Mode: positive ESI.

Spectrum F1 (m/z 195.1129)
123.0917	16	C7H11N2+ loss of C3H4O2
136.0475	2
149.1075	100	C9H13N2+ loss of CH2O2
177.1023	66	C10H13N2O+ loss of H2O
195.1125	78	C10H15N2O2+ (precursor)
Annotation?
Ion formula C10H15N2O2+; adduct and structure open. Retention 371 s.

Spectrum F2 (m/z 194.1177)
107.0492	4	C7H7O+ loss of C4H9NO
124.0393	3	C6H6NO2+ loss of C5H10
135.0441	47	C8H7O2+ loss of C3H9N
148.0760	2	C9H10NO+ loss of C2H6O
151.0628	2
152.0711	6	C8H10NO2+ loss of C3H6
194.1178	100	C11H16NO2+ (precursor)
Best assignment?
Ion formula C11H16NO2+; adduct and structure open. Retention 382 s.
Ranked candidates for C11H16NO2 [M]+: (4-carboxyphenyl)methyl-trimethylazanium, C[N+](C)(C)Cc1ccc(C(=O)O)cc1 0.15 | C[N+](C)(C)CC(=O)c1ccc(O)cc1 (in silico) 0.07 | not listed 0.78

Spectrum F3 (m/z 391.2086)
84.0810	12	C5H10N+
112.0758	100	C6H10NO+
149.0233	8	C8H5O3+
196.0967	8	C10H14NO3+
214.1075	7	C10H16NO4+
229.1550	27	C11H21N2O3+
232.1176	10	C10H18NO5+
271.1652	73	C13H23N2O4+
355.1866	50	C17H27N2O6+ loss of 2 H2O
391.2100	7	C17H31N2O8+ (precursor)
Best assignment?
Ion C17H31N2O8+, likely [M+H]+ of C17H30N2O8; structure open. Retention 372 s.

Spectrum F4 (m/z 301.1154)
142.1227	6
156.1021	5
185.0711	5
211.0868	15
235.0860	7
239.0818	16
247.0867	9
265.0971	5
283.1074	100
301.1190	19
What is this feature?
Unassigned. Retention 370 s.

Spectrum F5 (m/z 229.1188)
86.0966	100	C5H12N+
98.0238	36	C4H4NO2+
115.0503	3
127.0502	8	C5H7N2O2+
132.1018	4	C6H14NO2+ loss of C4H3NO2
183.1129	61	C9H15N2O2+ loss of CH2O2
Which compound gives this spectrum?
Ion C10H17N2O4+, likely [M+H]+ of C10H16N2O4; structure open. Retention 382 s.
Ranked candidates for C10H16N2O4 [M+H]+: CC(C)CC(NC(=O)C=CC(N)=O)C(=O)O (in silico) 0.16 | CCC(C)C(NC(=O)C=CC(N)=O)C(=O)O (in silico) 0.05 | not listed 0.79

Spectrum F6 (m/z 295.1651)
111.0552	9	C5H7N2O+
125.0707	3	C6H9N2O+
150.0912	5	C9H12NO+
153.0662	5	C7H9N2O2+
166.0500	14	C8H8NO3+
195.1129	4	C10H15N2O2+
197.1281	3	C10H17N2O2+ loss of C5H6O2
207.1126	3	C11H15N2O2+ loss of C4H8O2
225.1235	21	C11H17N2O3+ loss of C4H6O
295.1648	100	C15H23N2O4+ (precursor)
What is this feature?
Ion C15H23N2O4+, likely [M+H]+ of C15H22N2O4; structure open. Retention 374 s.

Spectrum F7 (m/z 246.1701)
100.0758	13	C5H10NO+
126.0914	64	C7H12NO+
128.0704	7	C6H10NO2+
128.1071	47	C7H14NO+
144.1025	12	C7H14NO2+
146.0808	6	C6H12NO3+
154.0862	7
172.0970	20	C8H14NO3+ loss of C4H10O
200.1645	100	C11H22NO2+ loss of CH2O2
246.1696	74	C12H24NO4+ (precursor)
What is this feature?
Ion formula C12H24NO4+; adduct and structure open. Retention 373 s.

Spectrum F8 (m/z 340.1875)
84.0447	22	C4H6NO+
86.0966	91	C5H12N+
132.1020	71	C6H14NO2+
146.0349	2
181.0973	100	C9H13N2O2+
197.1654	3
209.0925	75	C10H13N2O3+
229.1548	11	C11H21N2O3+
322.1247	3
340.1867	20	C16H26N3O5+ (precursor)
Annotation?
Ion C16H26N3O5+, likely [M+H]+ of C16H25N3O5; structure open. Retention 373 s.
Ranked candidates for C16H25N3O5 [M+H]+: CC(C)CC(NC(=O)C1CCCN1C(=O)C1CCC(=O)N1)C(=O)O (in silico) 0.08 | CCC(C)C(NC(=O)C1CCCN1C(=O)C1CCC(=O)N1)C(=O)O (in silico) 0.06 | not listed 0.86

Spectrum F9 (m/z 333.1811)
116.0706	2
119.0731	10
140.1072	13	C8H14NO+
172.1122	5	C12H14N+
190.1228	100	C12H16NO+
333.1808	21	C18H25N2O4+ (precursor)
Which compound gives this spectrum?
Ion C18H25N2O4+, likely [M+H]+ of C18H24N2O4; structure open. Class: Carboxylic acids and derivatives. Retention 380 s.

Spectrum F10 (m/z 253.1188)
144.0810	4
145.0843	5
147.0918	5	C9H11N2+
161.1073	5	C10H13N2+ loss of C2H4O4
175.0867	4	C10H11N2O+ loss of C2H6O3
193.0967	4	C10H13N2O2+ loss of C2H4O2
207.1129	14	C11H15N2O2+ loss of CH2O2
217.0972	7	C12H13N2O2+ loss of 2 H2O
235.1079	100	C12H15N2O3+ loss of H2O
253.1187	55	C12H17N2O4+ (precursor)
What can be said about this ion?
Ion C12H17N2O4+, likely [M+H]+ of C12H16N2O4; structure open. Retention 372 s.
Ranked candidates for C12H16N2O4 [M+H]+: 3-ethyl-2,5-pyrazinedipropanoic acid, CCc1nc(CCC(=O)O)cnc1CCC(=O)O 0.20 | Cc1nc(CCC(=O)O)c(C)nc1CCC(=O)O 0.13 | OCC1Cc2nc3c(nc2CO1)C(CO)OCC3 0.05 | not listed 0.62

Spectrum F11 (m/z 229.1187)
86.0966	60	C5H12N+
98.0238	28	C4H4NO2+
115.0502	17	C4H7N2O2+
127.0505	7	C5H7N2O2+
132.1021	3
166.0863	7	C9H12NO2+ loss of CH5NO2
183.1129	100	C9H15N2O2+ loss of CH2O2
183.1481	2
What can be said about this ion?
Ion C10H17N2O4+, likely [M+H]+ of C10H16N2O4; structure open. Class: Carboxylic acids and derivatives. Retention 370 s.
Ranked candidates for C10H16N2O4 [M+H]+: CC(C)CC(NC(=O)C=CC(N)=O)C(=O)O (in silico) 0.16 | CCC(C)C(NC(=O)C=CC(N)=O)C(=O)O (in silico) 0.05 | not listed 0.79

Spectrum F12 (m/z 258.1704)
98.0964	19	C6H12N+
142.1229	17	C8H16NO+
170.0371	39
172.0971	24	C8H14NO3+ loss of C5H10O
194.1172	40	C11H16NO2+ loss of C2H8O2
212.1289	52	C11H18NO3+ loss of C2H6O
212.1646	67	C12H22NO2+ loss of CH2O2
240.1231	25
240.1597	38	C13H22NO3+ loss of H2O
258.1701	100	C13H24NO4+ (precursor)
What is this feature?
Ion C13H24NO4+, likely [M+H]+ of C13H23NO4; structure open. Retention 371 s.

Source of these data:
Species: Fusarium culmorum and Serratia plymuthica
Acquired on: Q-Exactive
Study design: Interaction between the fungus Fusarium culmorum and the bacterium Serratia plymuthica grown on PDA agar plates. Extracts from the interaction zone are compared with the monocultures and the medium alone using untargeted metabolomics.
Preparation in this study: Extracts from PDA agar plates; untargeted LC-MS/MS on a Q-Exactive.
Treatment: co-culture interaction zone
Medium: PDA agar
Dataset: Fusarium - Serratia Interaction
MassIVE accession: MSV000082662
